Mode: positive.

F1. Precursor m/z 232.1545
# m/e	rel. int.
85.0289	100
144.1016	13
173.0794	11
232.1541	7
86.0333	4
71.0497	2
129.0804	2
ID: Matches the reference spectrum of CAR 4:0: C11H21NO4, ion [M+H]+. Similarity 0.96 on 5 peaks. Eluted at 0.6 min.
Fragment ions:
- 71.0497 C4H7O+
- 85.0289 C4H5O2+
- 144.1016 C7H14NO2+ (C4H8O2 lost)
- 232.1541 C11H22NO4+ (precursor)

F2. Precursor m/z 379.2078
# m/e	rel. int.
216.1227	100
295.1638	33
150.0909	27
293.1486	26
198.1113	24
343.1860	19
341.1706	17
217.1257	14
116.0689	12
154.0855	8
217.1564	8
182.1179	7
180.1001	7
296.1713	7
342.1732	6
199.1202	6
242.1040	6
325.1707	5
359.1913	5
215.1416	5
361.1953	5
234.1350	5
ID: Ion C16H31N2O8+, likely [M+H]+ of C16H30N2O8; structure open. Likely class: Carboxylic acids and derivatives. (p = 0.96). Eluted at 0.5 min.
Possible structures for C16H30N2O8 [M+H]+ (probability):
- CC(C)C(NC(=O)C(NCC(=O)C(O)C(O)C(O)CO)C(C)C)C(=O)O (in silico) 0.10
- CC(C)C(NC(=O)C(NCC1(O)OCC(O)C(O)C1O)C(C)C)C(=O)O (in silico) 0.04
- not listed 0.86
Fragment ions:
- 150.0909 C9H12NO+
- 154.0855 C8H12NO2+
- 182.1179 C10H16NO2+
- 216.1227 C10H18NO4+
- 293.1486 C15H21N2O4+ (CH10O4 lost)
- 296.1713 C12H26NO7+ (C4H5NO lost)
- 343.1860 C16H27N2O6+ (2 H2O lost)

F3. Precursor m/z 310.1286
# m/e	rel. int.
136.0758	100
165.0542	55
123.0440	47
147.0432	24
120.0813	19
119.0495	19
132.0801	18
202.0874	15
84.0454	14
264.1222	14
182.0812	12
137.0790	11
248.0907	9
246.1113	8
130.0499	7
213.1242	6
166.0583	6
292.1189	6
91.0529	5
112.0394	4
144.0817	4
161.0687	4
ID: Ion C15H20NO6+, likely [M+H]+ of C15H19NO6; structure open. (p = 0.94). Eluted at 0.5 min.
Possible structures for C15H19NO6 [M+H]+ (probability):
- CC(CCC(=O)NC(Cc1ccc(O)cc1)C(=O)O)C(=O)O (in silico) 0.07
- O=C(O)CCCCC(=O)NC(Cc1ccc(O)cc1)C(=O)O (in silico) 0.07
- not listed 0.86
Fragment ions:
- 84.0454 C4H6NO+
- 112.0394 C5H6NO2+
- 119.0495 C8H7O+
- 120.0813 C8H10N+
- 123.0440 C7H7O2+
- 130.0499 C5H8NO3+
- 132.0801 C9H10N+
- 136.0758 C8H10NO+
- 144.0817 C10H10N+
- 147.0432 C9H7O2+
- 165.0542 C9H9O3+
- 182.0812 C9H12NO3+
- 248.0907 C13H14NO4+ (C2H6O2 lost)
- 264.1222 C14H18NO4+ (CH2O2 lost)
- 292.1189 C15H18NO5+ (H2O lost)

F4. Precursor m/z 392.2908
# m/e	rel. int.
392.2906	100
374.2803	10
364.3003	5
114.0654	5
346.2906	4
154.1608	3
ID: Ion formula C22H38N3O3+; adduct and structure open. (p = 0.94). Eluted at 5.8 min.
Fragment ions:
- 114.0654 C4H8N3O+
- 374.2803 C22H36N3O2+ (H2O lost)
- 392.2906 C22H38N3O3+ (precursor)

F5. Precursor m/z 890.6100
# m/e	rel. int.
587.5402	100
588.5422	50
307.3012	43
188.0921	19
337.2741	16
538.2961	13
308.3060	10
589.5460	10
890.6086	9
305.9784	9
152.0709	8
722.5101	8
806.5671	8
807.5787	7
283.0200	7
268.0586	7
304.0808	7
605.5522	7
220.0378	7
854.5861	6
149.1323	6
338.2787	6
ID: Ion C47H89NO12P+, likely [M+H]+ of C47H88NO12P; structure open. (p = 0.95). Eluted at 10.2 min.
Possible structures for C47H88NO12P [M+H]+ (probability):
- CCCCCC=CCC=CCCCCCCCC(=O)OC(COCCCCCCCCC=CCCCCCCCC)COP(=O)(O)OCCNCC1(O)OCC(O)C(O)C1O (in silico) 0.13
- not listed 0.87
Fragment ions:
- 149.1323 C11H17+
- 152.0709 C8H10NO2+
- 188.0921 C8H14NO4+
- 220.0378 C7H11NO5P+
- 268.0586 C8H15NO7P+
- 304.0808 C15H14NO6+
- 337.2741 C21H37O3+
- 587.5402 C39H71O3+
- 605.5522 C39H73O4+
- 890.6086 C47H89NO12P+ (precursor)

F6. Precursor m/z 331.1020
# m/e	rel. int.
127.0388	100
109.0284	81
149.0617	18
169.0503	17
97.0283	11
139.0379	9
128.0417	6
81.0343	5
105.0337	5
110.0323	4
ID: Ion formula C14H19O9+; adduct and structure open. (p = 1.00). Eluted at 5.4 min.
Possible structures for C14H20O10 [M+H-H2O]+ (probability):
- CC(=O)OCC1OC(O)C(OC(C)=O)C(OC(C)=O)C1OC(C)=O 0.18
- not listed 0.82
Fragment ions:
- 81.0343 C5H5O+
- 97.0283 C5H5O2+
- 105.0337 C7H5O+
- 109.0284 C6H5O2+
- 127.0388 C6H7O3+
- 169.0503 C8H9O4+

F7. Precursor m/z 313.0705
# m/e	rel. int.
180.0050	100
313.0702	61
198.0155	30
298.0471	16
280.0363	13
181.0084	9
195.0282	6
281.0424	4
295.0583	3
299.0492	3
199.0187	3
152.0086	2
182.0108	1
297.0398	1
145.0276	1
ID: Ion C17H13O6+, likely [M+H]+ of C17H12O6; structure open. (p = 1.00). Eluted at 5.3 min.
Possible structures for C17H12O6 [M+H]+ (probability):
- Betavulgarin, COc1c2c(cc3occ(-c4ccccc4O)c(=O)c13)OCO2 0.49
- not listed 0.51
Fragment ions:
- 195.0282 C9H7O5+
- 198.0155 C8H6O6+•
- 298.0471 C16H10O6+•
- 313.0702 C17H13O6+ (precursor)

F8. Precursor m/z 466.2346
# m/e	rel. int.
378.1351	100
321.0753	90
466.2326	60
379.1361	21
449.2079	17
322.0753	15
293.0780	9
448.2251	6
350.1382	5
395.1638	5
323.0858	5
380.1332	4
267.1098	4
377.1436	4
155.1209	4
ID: Ion C26H32N3O5+, likely [M+H]+ of C26H31N3O5; structure open. (p = 0.96). Eluted at 3.4 min.
Possible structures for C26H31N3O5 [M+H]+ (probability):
- COc1cc2ccc1Oc1cc(ccc1O)C=CC(=O)NCCCCNCCCNC(=O)C=C2 0.18
- COc1cc2ccc1C=CC(=O)NCCCCNCCCNC(=O)C=Cc1ccc(O)c(c1)O2 0.16
- not listed 0.66
Fragment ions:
- 321.0753 C19H13O5+
- 350.1382 C21H20NO4+
- 378.1351 C22H20NO5+ (C4H12N2 lost)
- 448.2251 C26H30N3O4+ (H2O lost)
- 449.2079 C26H29N2O5+ (NH3 lost)
- 466.2326 C26H32N3O5+ (precursor)

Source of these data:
Source given for the study: food metagenome
Mass spectrometer: maXis
Study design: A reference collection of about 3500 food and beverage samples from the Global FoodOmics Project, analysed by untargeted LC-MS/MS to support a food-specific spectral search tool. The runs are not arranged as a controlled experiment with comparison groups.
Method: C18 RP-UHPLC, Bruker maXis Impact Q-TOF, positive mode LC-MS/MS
Extract: ethanol
Material: food and beverage
Title: Global Foodomics dataset 3500
Accession: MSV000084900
